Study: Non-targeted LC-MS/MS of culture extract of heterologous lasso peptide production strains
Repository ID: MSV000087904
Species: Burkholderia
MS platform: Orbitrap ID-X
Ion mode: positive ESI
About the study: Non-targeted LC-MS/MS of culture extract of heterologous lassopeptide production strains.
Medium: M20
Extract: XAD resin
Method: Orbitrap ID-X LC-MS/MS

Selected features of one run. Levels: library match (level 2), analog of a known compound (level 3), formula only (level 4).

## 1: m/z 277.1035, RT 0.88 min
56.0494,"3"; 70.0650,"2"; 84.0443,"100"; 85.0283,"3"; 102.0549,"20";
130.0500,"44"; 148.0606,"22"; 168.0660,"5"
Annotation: C10H16N2O7, seen as [M+H]+. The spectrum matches .gamma.-Glutamyl-L-glutamic Acid, NC(CCC(=O)NC(CCC(=O)O)C(=O)O)C(=O)O (MSI level 2). Regioisomers cannot be ruled out by MS2.
Peaks: m/z 168.0660 C8H10NO3+ | m/z 148.0606 C5H10NO4+ (piece *NC(CCC(=O)O)C(=O)O) | m/z 130.0500 C5H8NO3+ (piece *C(=O)CCC(N)C(=O)O) | m/z 102.0549 C4H8NO2+ (piece *CCC(N)C(=O)O) | m/z 85.0283 C4H5O2+ | m/z 84.0443 C4H6NO+ | m/z 70.0650 C4H8N+ | m/z 56.0494 C3H6N+

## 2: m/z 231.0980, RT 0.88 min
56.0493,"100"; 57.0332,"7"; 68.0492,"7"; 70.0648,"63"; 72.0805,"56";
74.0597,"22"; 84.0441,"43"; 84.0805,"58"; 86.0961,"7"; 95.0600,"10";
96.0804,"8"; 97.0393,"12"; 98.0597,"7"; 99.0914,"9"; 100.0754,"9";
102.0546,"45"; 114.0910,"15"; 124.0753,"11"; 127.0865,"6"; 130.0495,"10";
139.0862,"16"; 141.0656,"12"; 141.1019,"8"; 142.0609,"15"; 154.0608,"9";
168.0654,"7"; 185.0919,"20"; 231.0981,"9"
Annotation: Ion formula C9H15N2O5+; adduct and structure open.
Peaks: m/z 231.0981 C9H15N2O5+ precursor | m/z 185.0919 C8H13N2O3+ | m/z 168.0654 C8H10NO3+ | m/z 141.1019 C7H13N2O+ | m/z 141.0656 C6H9N2O2+ | m/z 139.0862 C7H11N2O+ | m/z 130.0495 C5H8NO3+ | m/z 127.0865 C6H11N2O+ | m/z 124.0753 C7H10NO+ | m/z 114.0910 C6H12NO+ | m/z 102.0546 C4H8NO2+ | m/z 100.0754 C5H10NO+ | m/z 99.0914 C5H11N2+ | m/z 98.0597 C5H8NO+ | m/z 97.0393 C4H5N2O+ | m/z 96.0804 C6H10N+ | m/z 95.0600 C5H7N2+ | m/z 86.0961 C5H12N+ | m/z 84.0805 C5H10N+ | m/z 84.0441 C4H6NO+ | m/z 74.0597 C3H8NO+ | m/z 72.0805 C4H10N+ | m/z 70.0648 C4H8N+ | m/z 68.0492 C4H6N+ | m/z 57.0332 C3H5O+ | m/z 56.0493 C3H6N+

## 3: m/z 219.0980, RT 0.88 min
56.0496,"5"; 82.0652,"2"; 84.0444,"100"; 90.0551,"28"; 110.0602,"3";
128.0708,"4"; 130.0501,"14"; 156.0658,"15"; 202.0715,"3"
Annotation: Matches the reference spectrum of Gamma-Glutamylalanine. Formula C8H14N2O5, ion [M+H]+, structure CC(NC(=O)CCC(N)C(=O)O)C(=O)O. Regioisomers cannot be ruled out by MS2.
Peaks: m/z 202.0715 C8H12NO5+ | m/z 156.0658 C7H10NO3+ | m/z 130.0501 C5H8NO3+ | m/z 128.0708 C6H10NO2+ | m/z 110.0602 C6H8NO+ | m/z 90.0551 C3H8NO2+ | m/z 84.0444 C4H6NO+ | m/z 82.0652 C5H8N+ | m/z 56.0496 C3H6N+

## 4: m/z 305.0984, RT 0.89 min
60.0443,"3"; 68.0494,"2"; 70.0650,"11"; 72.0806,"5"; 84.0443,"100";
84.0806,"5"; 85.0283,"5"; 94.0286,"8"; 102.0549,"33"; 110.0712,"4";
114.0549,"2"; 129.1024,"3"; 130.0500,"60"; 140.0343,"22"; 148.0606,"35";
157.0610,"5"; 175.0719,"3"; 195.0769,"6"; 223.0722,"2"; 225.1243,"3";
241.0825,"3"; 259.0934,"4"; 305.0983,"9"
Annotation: Ion C11H17N2O8+, likely [M+H]+ of C11H16N2O8; structure open. Likely class: Carboxylic acids and derivatives.
Peaks: m/z 305.0983 C11H17N2O8+ precursor | m/z 195.0769 C9H11N2O3+ | m/z 157.0610 C6H9N2O3+ | m/z 148.0606 C5H10NO4+ | m/z 140.0343 C6H6NO3+ | m/z 130.0500 C5H8NO3+ | m/z 102.0549 C4H8NO2+ | m/z 94.0286 C5H4NO+ | m/z 85.0283 C4H5O2+ | m/z 84.0806 C5H10N+ | m/z 84.0443 C4H6NO+ | m/z 72.0806 C4H10N+ | m/z 70.0650 C4H8N+
Structure candidates for C11H16N2O8 [M+H]+, most likely first: NC(CCC(=O)O)C(=O)C(=O)NC(CCC(=O)O)C(=O)O: 5% | O=C(O)CCC(N=CNC(CCC(=O)O)C(=O)O)C(=O)O (in silico): 5% | none of these: 90%

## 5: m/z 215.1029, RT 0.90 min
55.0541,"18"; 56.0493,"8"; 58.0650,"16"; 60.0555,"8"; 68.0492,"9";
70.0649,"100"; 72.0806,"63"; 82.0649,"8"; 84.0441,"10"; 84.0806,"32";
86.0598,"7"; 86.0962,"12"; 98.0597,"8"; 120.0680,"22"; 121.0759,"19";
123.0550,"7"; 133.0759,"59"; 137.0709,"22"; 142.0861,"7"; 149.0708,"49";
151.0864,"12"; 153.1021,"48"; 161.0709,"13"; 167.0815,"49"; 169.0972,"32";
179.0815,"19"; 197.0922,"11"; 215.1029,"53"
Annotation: Ion C9H15N2O4+, likely [M+H]+ of C9H14N2O4; structure open.
Peaks: m/z 215.1029 C9H15N2O4+ precursor | m/z 197.0922 C9H13N2O3+ | m/z 179.0815 C9H11N2O2+ | m/z 169.0972 C8H13N2O2+ | m/z 167.0815 C8H11N2O2+ | m/z 161.0709 C9H9N2O+ | m/z 153.1021 C8H13N2O+ | m/z 151.0864 C8H11N2O+ | m/z 149.0708 C8H9N2O+ | m/z 142.0861 C7H12NO2+ | m/z 137.0709 C7H9N2O+ | m/z 123.0550 C6H7N2O+ | m/z 121.0759 C7H9N2+ | m/z 120.0680 C7H8N2+• | m/z 98.0597 C5H8NO+ | m/z 86.0962 C5H12N+ | m/z 86.0598 C4H8NO+ | m/z 84.0806 C5H10N+ | m/z 84.0441 C4H6NO+ | m/z 82.0649 C5H8N+ | m/z 72.0806 C4H10N+ | m/z 70.0649 C4H8N+ | m/z 68.0492 C4H6N+ | m/z 58.0650 C3H8N+ | m/z 56.0493 C3H6N+ | m/z 55.0541 C4H7+
Structure candidates for C9H14N2O4 [M+H]+, most likely first: 1-(5-methylpyrazin-2-yl)butane-1,2,3,4-tetrol, Cc1cnc(C(O)C(O)C(O)CO)cn1: 18% | 1-(6-methylpyrazin-2-yl)butane-1,2,3,4-tetrol, Cc1cncc(C(O)C(O)C(O)CO)n1: 17% | none of these: 65%

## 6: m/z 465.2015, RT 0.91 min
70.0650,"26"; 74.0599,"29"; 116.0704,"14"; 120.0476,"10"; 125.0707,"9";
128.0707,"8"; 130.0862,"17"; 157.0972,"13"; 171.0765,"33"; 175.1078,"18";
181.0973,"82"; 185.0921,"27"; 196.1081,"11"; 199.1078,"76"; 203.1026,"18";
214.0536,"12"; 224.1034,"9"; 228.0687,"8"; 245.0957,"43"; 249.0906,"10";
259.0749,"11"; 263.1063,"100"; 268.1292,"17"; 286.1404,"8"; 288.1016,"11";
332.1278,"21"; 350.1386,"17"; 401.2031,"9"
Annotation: Ion C18H33N4O8S+, likely [M+H]+ of C18H32N4O8S; structure open.
Peaks: m/z 401.2031 C17H29N4O7+ | m/z 350.1386 C13H24N3O6S+ | m/z 332.1278 C13H22N3O5S+ | m/z 288.1016 C11H18N3O4S+ | m/z 286.1404 C12H20N3O5+ | m/z 268.1292 C12H18N3O4+ | m/z 263.1063 C10H19N2O4S+ | m/z 259.0749 C10H15N2O4S+ | m/z 228.0687 C10H14NO3S+ | m/z 224.1034 C10H14N3O3+ | m/z 214.0536 C9H12NO3S+ | m/z 203.1026 C8H15N2O4+ | m/z 199.1078 C9H15N2O3+ | m/z 196.1081 C9H14N3O2+ | m/z 185.0921 C8H13N2O3+ | m/z 181.0973 C9H13N2O2+ | m/z 175.1078 C7H15N2O3+ | m/z 171.0765 C7H11N2O3+ | m/z 157.0972 C7H13N2O2+ | m/z 130.0862 C6H12NO2+ | m/z 128.0707 C6H10NO2+ | m/z 125.0707 C6H9N2O+ | m/z 120.0476 C4H10NOS+ | m/z 116.0704 C5H10NO2+ | m/z 74.0599 C3H8NO+ | m/z 70.0650 C4H8N+
Structure candidates for C18H32N4O8S [M+H]+, most likely first: CC(O)C(N)C(=O)NC(C(=O)NC(CCS(C)=O)C(=O)N1CCCC1C(=O)O)C(C)O (in silico): 10% | none of these: 90%

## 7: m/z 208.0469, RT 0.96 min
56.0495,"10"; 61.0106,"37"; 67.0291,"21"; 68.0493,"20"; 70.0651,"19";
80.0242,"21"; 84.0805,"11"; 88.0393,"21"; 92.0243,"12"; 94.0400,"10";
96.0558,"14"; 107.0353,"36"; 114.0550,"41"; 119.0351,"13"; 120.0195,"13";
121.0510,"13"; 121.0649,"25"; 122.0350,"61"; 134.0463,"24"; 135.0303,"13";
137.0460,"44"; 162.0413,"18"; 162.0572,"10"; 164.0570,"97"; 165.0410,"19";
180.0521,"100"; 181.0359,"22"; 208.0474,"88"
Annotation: Ion C7H6N5O3+, likely [M+H]+ of C7H5N5O3; structure open.
Peaks: m/z 208.0474 C7H6N5O3+ precursor | m/z 181.0359 C6H5N4O3+ | m/z 180.0521 C6H6N5O2+ | m/z 165.0410 C6H5N4O2+ | m/z 164.0570 C6H6N5O+ | m/z 162.0413 C6H4N5O+ | m/z 137.0460 C5H5N4O+ | m/z 135.0303 C5H3N4O+ | m/z 134.0463 C5H4N5+ | m/z 122.0350 C5H4N3O+ | m/z 121.0510 C5H5N4+ | m/z 119.0351 C5H3N4+ | m/z 107.0353 C4H3N4+ | m/z 96.0558 C4H6N3+ | m/z 94.0400 C4H4N3+ | m/z 92.0243 C4H2N3+ | m/z 80.0242 C3H2N3+ | m/z 68.0493 C4H6N+ | m/z 67.0291 C3H3N2+
Structure candidates for C7H5N5O3 [M+H]+, most likely first: Pterin-6-carboxylic acid, N=c1nc(O)c2nc(C(=O)O)cnc2[nH]1: 22% | none of these: 78%

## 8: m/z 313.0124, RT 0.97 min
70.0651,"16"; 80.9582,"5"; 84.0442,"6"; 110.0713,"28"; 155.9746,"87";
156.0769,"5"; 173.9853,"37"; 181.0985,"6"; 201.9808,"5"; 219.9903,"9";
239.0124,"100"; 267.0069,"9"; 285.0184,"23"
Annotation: Formula C11H8N2O7S ([M+H]+), rings plus double bonds: 9. No structure assigned.
Peaks: m/z 285.0184 C10H9N2O6S+ | m/z 267.0069 C10H7N2O5S+ | m/z 239.0124 C9H7N2O4S+ | m/z 219.9903 C6H6NO6S+ | m/z 201.9808 C6H4NO5S+ | m/z 173.9853 C5H4NO4S+

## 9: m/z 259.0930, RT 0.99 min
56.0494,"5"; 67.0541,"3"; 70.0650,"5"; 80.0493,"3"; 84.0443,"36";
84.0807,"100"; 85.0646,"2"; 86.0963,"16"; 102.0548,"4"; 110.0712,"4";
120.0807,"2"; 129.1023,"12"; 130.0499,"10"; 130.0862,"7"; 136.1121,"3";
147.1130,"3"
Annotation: Ion formula C10H15N2O6+; adduct and structure open. Likely class: Carboxylic acids and derivatives.
Peaks: m/z 130.0862 C6H12NO2+ | m/z 130.0499 C5H8NO3+ | m/z 129.1023 C6H13N2O+ | m/z 102.0548 C4H8NO2+ | m/z 86.0963 C5H12N+ | m/z 84.0807 C5H10N+ | m/z 84.0443 C4H6NO+ | m/z 70.0650 C4H8N+ | m/z 56.0494 C3H6N+
Structure candidates, most likely first: .gamma.-Glutamyl-L-glutamic Acid, NC(CCC(=O)NC(CCC(=O)O)C(=O)O)C(=O)O as [M+H-H2O]+: 12% | Glu-glu, NC(CCC(=O)O)C(=O)NC(CCC(=O)O)C(=O)O as [M+H-H2O]+: 6% | PyroGlu-Glu, O=C(O)CCC(NC(=O)C1CCC(=O)N1)C(=O)O as [M+H]+: 5% | none of these: 77%

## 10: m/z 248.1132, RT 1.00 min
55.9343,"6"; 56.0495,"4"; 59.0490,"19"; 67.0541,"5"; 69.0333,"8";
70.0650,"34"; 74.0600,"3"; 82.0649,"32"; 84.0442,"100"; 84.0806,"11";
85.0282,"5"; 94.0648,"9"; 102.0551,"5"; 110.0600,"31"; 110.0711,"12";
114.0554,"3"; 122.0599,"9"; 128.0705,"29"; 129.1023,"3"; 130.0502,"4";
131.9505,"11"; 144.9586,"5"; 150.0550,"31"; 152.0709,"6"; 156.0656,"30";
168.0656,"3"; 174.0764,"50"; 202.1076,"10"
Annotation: Ion C10H18NO6+, likely [M+H]+ of C10H17NO6; structure open. Likely class: Carboxylic acids and derivatives.
Peaks: m/z 202.1076 C9H16NO4+ | m/z 174.0764 C7H12NO4+ | m/z 156.0656 C7H10NO3+ | m/z 152.0709 C8H10NO2+ | m/z 150.0550 C8H8NO2+ | m/z 130.0502 C5H8NO3+ | m/z 128.0705 C6H10NO2+ | m/z 122.0599 C7H8NO+ | m/z 110.0600 C6H8NO+ | m/z 102.0551 C4H8NO2+ | m/z 94.0648 C6H8N+ | m/z 85.0282 C4H5O2+ | m/z 84.0806 C5H10N+ | m/z 84.0442 C4H6NO+ | m/z 82.0649 C5H8N+ | m/z 70.0650 C4H8N+ | m/z 69.0333 C4H5O+ | m/z 67.0541 C5H7+ | m/z 59.0490 C3H7O+ | m/z 56.0495 C3H6N+
Structure candidates for C10H17NO6 [M+H]+, most likely first: COC(=O)CC(C)NC(CCC(=O)O)C(=O)O (in silico): 11% | none of these: 89%

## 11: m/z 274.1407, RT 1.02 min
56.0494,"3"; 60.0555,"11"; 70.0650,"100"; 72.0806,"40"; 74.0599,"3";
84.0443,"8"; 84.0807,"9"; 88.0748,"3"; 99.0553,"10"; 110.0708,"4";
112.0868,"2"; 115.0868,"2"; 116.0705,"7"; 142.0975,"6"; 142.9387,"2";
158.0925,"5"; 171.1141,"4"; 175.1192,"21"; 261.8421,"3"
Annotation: Ion C11H20N3O5+, likely [M+H]+ of C11H19N3O5; structure open.
Peaks: m/z 158.0925 C6H12N3O2+ | m/z 142.0975 C6H12N3O+ | m/z 116.0705 C5H10NO2+ | m/z 99.0553 C4H7N2O+ | m/z 84.0807 C5H10N+ | m/z 84.0443 C4H6NO+ | m/z 72.0806 C4H10N+ | m/z 70.0650 C4H8N+

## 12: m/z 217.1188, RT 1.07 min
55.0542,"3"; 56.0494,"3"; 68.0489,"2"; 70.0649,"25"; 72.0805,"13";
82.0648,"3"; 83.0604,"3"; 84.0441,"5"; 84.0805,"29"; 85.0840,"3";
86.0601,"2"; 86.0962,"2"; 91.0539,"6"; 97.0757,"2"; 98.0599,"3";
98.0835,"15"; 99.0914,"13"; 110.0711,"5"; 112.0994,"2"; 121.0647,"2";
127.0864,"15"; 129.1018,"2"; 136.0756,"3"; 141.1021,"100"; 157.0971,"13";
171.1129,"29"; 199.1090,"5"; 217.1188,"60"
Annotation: Ion C9H17N2O4+, likely [M+H]+ of C9H16N2O4; structure open.
Peaks: m/z 217.1188 C9H17N2O4+ precursor | m/z 171.1129 C8H15N2O2+ | m/z 157.0971 C7H13N2O2+ | m/z 141.1021 C7H13N2O+ | m/z 127.0864 C6H11N2O+ | m/z 99.0914 C5H11N2+ | m/z 91.0539 C7H7+ | m/z 84.0805 C5H10N+ | m/z 84.0441 C4H6NO+ | m/z 72.0805 C4H10N+ | m/z 70.0649 C4H8N+

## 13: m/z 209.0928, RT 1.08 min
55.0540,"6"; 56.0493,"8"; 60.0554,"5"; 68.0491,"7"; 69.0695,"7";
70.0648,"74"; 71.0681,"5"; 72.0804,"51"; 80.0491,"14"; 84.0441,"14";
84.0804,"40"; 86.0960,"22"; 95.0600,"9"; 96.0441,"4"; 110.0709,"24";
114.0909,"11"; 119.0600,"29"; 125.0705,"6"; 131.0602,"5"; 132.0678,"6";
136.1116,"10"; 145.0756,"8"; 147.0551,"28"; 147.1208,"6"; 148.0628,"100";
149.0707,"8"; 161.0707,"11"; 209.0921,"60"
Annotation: Tentative composition C10H13N2O3+.
Peaks: m/z 209.0921 C10H13N2O3+ precursor | m/z 161.0707 C9H9N2O+ | m/z 149.0707 C8H9N2O+ | m/z 148.0628 C8H8N2O+• | m/z 147.0551 C8H7N2O+ | m/z 145.0756 C9H9N2+ | m/z 131.0602 C8H7N2+ | m/z 125.0705 C6H9N2O+ | m/z 119.0600 C7H7N2+ | m/z 96.0441 C5H6NO+ | m/z 95.0600 C5H7N2+ | m/z 84.0804 C5H10N+ | m/z 84.0441 C4H6NO+ | m/z 80.0491 C5H6N+ | m/z 72.0804 C4H10N+ | m/z 70.0648 C4H8N+ | m/z 69.0695 C5H9+ | m/z 68.0491 C4H6N+ | m/z 56.0493 C3H6N+ | m/z 55.0540 C4H7+

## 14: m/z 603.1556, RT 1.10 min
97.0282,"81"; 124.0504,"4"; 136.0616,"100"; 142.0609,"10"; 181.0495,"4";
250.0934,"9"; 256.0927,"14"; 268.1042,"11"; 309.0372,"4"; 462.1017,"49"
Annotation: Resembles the [M+H]+ spectrum of a known compound (Nc1ccn(C2OC(CO)C(OP(=O)(O)OCC3OC(n4cnc5c(N)ncnc54)C(O)C3O)C2O)c(=O)n1, m/z 573.1453); the precursor differs by +CH2O. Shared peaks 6, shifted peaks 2. So [M+H]+ of C20H27N8O12P. Treat the relationship as a lead only.
Peaks: m/z 268.1042 C10H14N5O4+ | m/z 181.0495 C9H9O4+ | m/z 142.0609 C5H8N3O2+ | m/z 136.0616 C5H6N5+ | m/z 97.0282 C5H5O2+

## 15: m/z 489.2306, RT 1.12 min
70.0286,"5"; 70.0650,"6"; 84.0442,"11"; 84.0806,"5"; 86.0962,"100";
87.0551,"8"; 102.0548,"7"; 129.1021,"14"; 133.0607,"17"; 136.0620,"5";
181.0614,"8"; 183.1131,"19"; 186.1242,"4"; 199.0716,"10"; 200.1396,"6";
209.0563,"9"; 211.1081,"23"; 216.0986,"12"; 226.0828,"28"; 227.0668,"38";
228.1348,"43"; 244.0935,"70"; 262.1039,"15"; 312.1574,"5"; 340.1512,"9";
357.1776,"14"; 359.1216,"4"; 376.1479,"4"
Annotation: Ion C19H33N6O9+, likely [M+H]+ of C19H32N6O9; structure open.
Peaks: m/z 357.1776 C15H25N4O6+ | m/z 340.1512 C15H22N3O6+ | m/z 262.1039 C9H16N3O6+ | m/z 244.0935 C9H14N3O5+ | m/z 228.1348 C10H18N3O3+ | m/z 226.0828 C9H12N3O4+ | m/z 216.0986 C8H14N3O4+ | m/z 211.1081 C10H15N2O3+ | m/z 200.1396 C9H18N3O2+ | m/z 199.0716 C8H11N2O4+ | m/z 186.1242 C8H16N3O2+ | m/z 183.1131 C9H15N2O2+ | m/z 181.0614 C8H9N2O3+ | m/z 136.0620 C5H6N5+ | m/z 133.0607 C4H9N2O3+ | m/z 129.1021 C6H13N2O+ | m/z 102.0548 C4H8NO2+ | m/z 87.0551 C3H7N2O+ | m/z 86.0962 C5H12N+ | m/z 84.0806 C5H10N+ | m/z 84.0442 C4H6NO+ | m/z 70.0650 C4H8N+ | m/z 70.0286 C3H4NO+
Structure candidates for C19H32N6O9 [M+H]+, most likely first: CC(C)CC(N)C(=O)NC(CC(N)=O)C(=O)NC(CCC(=O)O)C(=O)NC(CC(N)=O)C(=O)O (in silico): 10% | CCC(C)C(N)C(=O)NC(CC(N)=O)C(=O)NC(CCC(=O)O)C(=O)NC(CC(N)=O)C(=O)O (in silico): 4% | none of these: 86%

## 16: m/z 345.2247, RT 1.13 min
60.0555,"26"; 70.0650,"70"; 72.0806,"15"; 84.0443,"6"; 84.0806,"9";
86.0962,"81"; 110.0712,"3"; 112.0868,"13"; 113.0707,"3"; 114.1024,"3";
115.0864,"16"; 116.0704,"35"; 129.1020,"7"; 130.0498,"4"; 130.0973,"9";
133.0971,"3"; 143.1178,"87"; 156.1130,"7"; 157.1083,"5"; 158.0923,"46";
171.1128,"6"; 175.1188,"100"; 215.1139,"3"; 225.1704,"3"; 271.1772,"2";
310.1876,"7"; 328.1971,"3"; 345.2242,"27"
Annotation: Level 3: related to the [M+H]+ ion of leucylisoleucylarginine, CCC(C)C(NC(=O)C(N)CC(C)C)C(=O)NC(CCCN=C(N)N)C(=O)O, with -C4H8 (-56.0626 Da). 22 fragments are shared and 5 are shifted. Likely C14H28N6O4, observed as [M+H]+. Treat the relationship as a lead only.
Peaks: m/z 345.2242 C14H29N6O4+ precursor | m/z 328.1971 C14H26N5O4+ | m/z 310.1876 C14H24N5O3+ | m/z 271.1772 C12H23N4O3+ | m/z 215.1139 C8H15N4O3+ | m/z 175.1188 C6H15N4O2+ | m/z 171.1128 C8H15N2O2+ | m/z 158.0923 C6H12N3O2+ | m/z 157.1083 C6H13N4O+ | m/z 156.1130 C7H14N3O+ | m/z 143.1178 C7H15N2O+ | m/z 130.0973 C5H12N3O+ | m/z 130.0498 C5H8NO3+ | m/z 129.1020 C6H13N2O+ | m/z 116.0704 C5H10NO2+ | m/z 115.0864 C5H11N2O+ | m/z 112.0868 C5H10N3+ | m/z 110.0712 C5H8N3+ | m/z 86.0962 C5H12N+ | m/z 84.0806 C5H10N+ | m/z 84.0443 C4H6NO+ | m/z 72.0806 C4H10N+ | m/z 70.0650 C4H8N+

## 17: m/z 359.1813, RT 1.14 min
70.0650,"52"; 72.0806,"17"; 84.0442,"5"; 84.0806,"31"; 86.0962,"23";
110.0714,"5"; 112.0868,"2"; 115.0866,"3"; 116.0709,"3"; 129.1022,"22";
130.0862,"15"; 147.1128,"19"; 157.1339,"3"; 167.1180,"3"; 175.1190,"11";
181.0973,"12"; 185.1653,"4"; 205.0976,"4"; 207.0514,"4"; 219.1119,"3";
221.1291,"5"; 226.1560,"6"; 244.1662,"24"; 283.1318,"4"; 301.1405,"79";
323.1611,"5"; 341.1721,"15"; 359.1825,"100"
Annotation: Formula C16H26N2O7 ([M+H]+), rings plus double bonds: 5. No structure assigned.
Peaks: m/z 359.1825 C16H27N2O7+ precursor | m/z 341.1721 C16H25N2O6+ | m/z 323.1611 C16H23N2O5+ | m/z 301.1405 C13H21N2O6+ | m/z 221.1291 C12H17N2O2+ | m/z 185.1653 C10H21N2O+ | m/z 181.0973 C9H13N2O2+ | m/z 157.1339 C8H17N2O+ | m/z 147.1128 C6H15N2O2+ | m/z 130.0862 C6H12NO2+ | m/z 129.1022 C6H13N2O+ | m/z 86.0962 C5H12N+ | m/z 84.0806 C5H10N+ | m/z 84.0442 C4H6NO+ | m/z 72.0806 C4H10N+ | m/z 70.0650 C4H8N+

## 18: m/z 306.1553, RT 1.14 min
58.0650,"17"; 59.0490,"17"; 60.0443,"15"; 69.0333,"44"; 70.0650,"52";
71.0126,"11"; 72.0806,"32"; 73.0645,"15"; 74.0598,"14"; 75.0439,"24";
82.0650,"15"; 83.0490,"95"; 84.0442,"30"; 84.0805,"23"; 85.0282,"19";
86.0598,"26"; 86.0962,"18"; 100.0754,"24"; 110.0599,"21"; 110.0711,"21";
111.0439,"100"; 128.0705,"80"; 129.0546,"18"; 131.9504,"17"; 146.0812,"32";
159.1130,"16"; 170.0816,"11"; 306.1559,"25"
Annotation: Tentative composition C13H24NO7+.
Peaks: m/z 306.1559 C13H24NO7+ precursor | m/z 170.0816 C8H12NO3+ | m/z 146.0812 C6H12NO3+ | m/z 129.0546 C6H9O3+ | m/z 128.0705 C6H10NO2+ | m/z 111.0439 C6H7O2+ | m/z 110.0599 C6H8NO+ | m/z 100.0754 C5H10NO+ | m/z 86.0962 C5H12N+ | m/z 86.0598 C4H8NO+ | m/z 85.0282 C4H5O2+ | m/z 84.0805 C5H10N+ | m/z 84.0442 C4H6NO+ | m/z 83.0490 C5H7O+ | m/z 82.0650 C5H8N+ | m/z 75.0439 C3H7O2+ | m/z 74.0598 C3H8NO+ | m/z 73.0645 C4H9O+ | m/z 72.0806 C4H10N+ | m/z 71.0126 C3H3O2+ | m/z 70.0650 C4H8N+ | m/z 69.0333 C4H5O+ | m/z 60.0443 C2H6NO+ | m/z 59.0490 C3H7O+ | m/z 58.0650 C3H8N+

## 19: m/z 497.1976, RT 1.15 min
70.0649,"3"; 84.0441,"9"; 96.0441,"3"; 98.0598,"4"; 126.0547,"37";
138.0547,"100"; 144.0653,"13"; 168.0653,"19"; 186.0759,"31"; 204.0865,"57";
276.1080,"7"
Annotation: Putatively (NAG)(NAM)-None (C19H32N2O13, [M+H]+): CC(=O)NC1C(OC2C(CO)OC(O)C(NC(C)=O)C2OC(C)C(=O)O)OC(CO)C(O)C1O.
Peaks: m/z 276.1080 C11H18NO7+ (piece *C1C(CO)OC(O)C(NC(C)=O)C1OC(C)C(=O)O) | m/z 204.0865 C8H14NO5+ HexNAc oxonium | m/z 186.0759 C8H12NO4+ | m/z 168.0653 C8H10NO3+ | m/z 144.0653 C6H10NO3+ | m/z 138.0547 C7H8NO2+ | m/z 126.0547 C6H8NO2+ | m/z 98.0598 C5H8NO+ | m/z 84.0441 C4H6NO+

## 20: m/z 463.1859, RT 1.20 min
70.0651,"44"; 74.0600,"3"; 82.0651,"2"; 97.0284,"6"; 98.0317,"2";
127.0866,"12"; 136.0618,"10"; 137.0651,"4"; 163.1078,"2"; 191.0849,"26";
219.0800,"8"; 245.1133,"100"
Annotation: Ion formula C18H31N4O8S+; adduct and structure open.
Peaks: m/z 245.1133 C10H17N2O5+ | m/z 127.0866 C6H11N2O+ | m/z 97.0284 C5H5O2+ | m/z 70.0651 C4H8N+

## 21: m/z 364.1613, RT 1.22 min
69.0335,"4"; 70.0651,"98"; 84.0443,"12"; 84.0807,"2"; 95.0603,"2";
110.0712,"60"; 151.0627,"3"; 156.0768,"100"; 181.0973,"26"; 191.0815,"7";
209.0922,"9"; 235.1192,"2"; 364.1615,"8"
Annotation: Ion C16H22N5O5+, likely [M+H]+ of C16H21N5O5; structure open.
Peaks: m/z 364.1615 C16H22N5O5+ precursor | m/z 209.0922 C10H13N2O3+ | m/z 191.0815 C10H11N2O2+ | m/z 181.0973 C9H13N2O2+ | m/z 156.0768 C6H10N3O2+ | m/z 110.0712 C5H8N3+ | m/z 84.0443 C4H6NO+ | m/z 70.0651 C4H8N+
Structure candidates, most likely first: O=C1CCC(C(=O)N2CCCC2C(=O)NC(Cc2cnc[nH]2)C(=O)O)N1 as [M+H]+ (in silico): 17% | NC(CCC(=O)O)C(=O)N1CCCC1C(=O)NC(Cc1cnc[nH]1)C(=O)O as [M+H-H2O]+: 8% | O=C1CCC(C(=O)NC(CC2C=NC=N2)C(=O)N2CCCC2C(=O)O)N1 as [M+H]+: 3% | none of these: 72%

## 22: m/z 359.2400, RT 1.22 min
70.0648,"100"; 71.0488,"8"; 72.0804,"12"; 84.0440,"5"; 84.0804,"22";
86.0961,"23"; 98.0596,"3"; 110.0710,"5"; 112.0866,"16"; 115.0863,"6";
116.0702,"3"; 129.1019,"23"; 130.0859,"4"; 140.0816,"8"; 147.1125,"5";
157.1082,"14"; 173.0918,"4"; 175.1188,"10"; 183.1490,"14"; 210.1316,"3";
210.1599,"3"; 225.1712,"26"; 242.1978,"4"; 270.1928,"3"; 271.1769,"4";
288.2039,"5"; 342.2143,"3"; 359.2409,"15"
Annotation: Ion C15H31N6O4+, likely [M+H]+ of C15H30N6O4; structure open. Likely class: Polypeptides.
Peaks: m/z 359.2409 C15H31N6O4+ precursor | m/z 288.2039 C12H26N5O3+ | m/z 242.1978 C11H24N5O+ | m/z 225.1712 C11H21N4O+ | m/z 183.1490 C10H19N2O+ | m/z 175.1188 C6H15N4O2+ | m/z 173.0918 C7H13N2O3+ | m/z 157.1082 C6H13N4O+ | m/z 147.1125 C6H15N2O2+ | m/z 140.0816 C6H10N3O+ | m/z 130.0859 C6H12NO2+ | m/z 129.1019 C6H13N2O+ | m/z 115.0863 C5H11N2O+ | m/z 112.0866 C5H10N3+ | m/z 110.0710 C5H8N3+ | m/z 86.0961 C5H12N+ | m/z 84.0804 C5H10N+ | m/z 84.0440 C4H6NO+ | m/z 72.0804 C4H10N+ | m/z 71.0488 C4H7O+ | m/z 70.0648 C4H8N+
Structure candidates for C15H30N6O4 [M+H]+, most likely first: Arg-Leu-Ala, CC(C)CC(NC(=O)C(N)CCCN=C(N)N)C(=O)NC(C)C(=O)O: 16% | Arg-Ile-Ala, CCC(C)C(NC(=O)C(N)CCCN=C(N)N)C(=O)NC(C)C(=O)O: 9% | none of these: 75%
